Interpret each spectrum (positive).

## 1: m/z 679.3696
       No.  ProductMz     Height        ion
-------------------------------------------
         1    79.0376          5
         2   220.7416          5
         3   267.1716          6
         4   285.1851         49 C19H25O2+
         5   287.1985          6
         6   335.2339          7
         7   377.2858          9 C27H37O+
         8   395.2941        100 C27H39O2+
         9   413.3047         40 C27H41O3+
        10   431.3153         50 C27H43O4+
Result: Composition C36H55O12+; not identified further. Class: Steroids and steroid derivatives. Estimated probability 0.93. Retention 5.3 min.

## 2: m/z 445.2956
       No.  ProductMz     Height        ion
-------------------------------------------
         1    81.0704         13    C6H9+
         2    99.0808         31  C6H11O+
         3   125.0961         13  C8H13O+
         4   165.1272         12 C11H17O+
         5   283.1695         14 C19H23O2+
         6   301.1801        100 C19H25O3+
         7   371.2213         19 C23H31O4+ (C4H10O lost)
         8   409.2766         18
         9   427.2826         26 C27H39O4+ (H2O lost)
        10   445.2944         56 C27H41O5+ precursor
Result: Composition C27H41O5+; not identified further. Class: Steroids and steroid derivatives. Estimated probability 1.00. Retention 5.3 min.

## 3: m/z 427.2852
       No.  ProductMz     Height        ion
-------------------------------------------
         1    99.0808          7  C6H11O+
         2   161.0389          6
         3   168.9256          5
         4   283.1682          7 C19H23O2+
         5   301.1798         42 C19H25O3+
         6   306.0448          6
         7   353.2108          7 C23H29O3+ (C4H10O lost)
         8   409.2745         28 C27H37O3+ (H2O lost)
         9   412.2609         22 C26H36O4+•
        10   427.2838        100 C27H39O4+ precursor
Result: Composition C27H39O4+; not identified further. Class: Steroids and steroid derivatives. Estimated probability 0.99. Retention 5.3 min.

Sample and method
Organism: Atriplex canescens
Mass spectrometer: Orbitrap Fusion
Study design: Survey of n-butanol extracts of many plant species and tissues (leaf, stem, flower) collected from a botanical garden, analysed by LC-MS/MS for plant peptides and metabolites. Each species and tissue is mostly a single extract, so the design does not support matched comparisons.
Material: leaf
Setting: botanical garden, adult live plants
Title: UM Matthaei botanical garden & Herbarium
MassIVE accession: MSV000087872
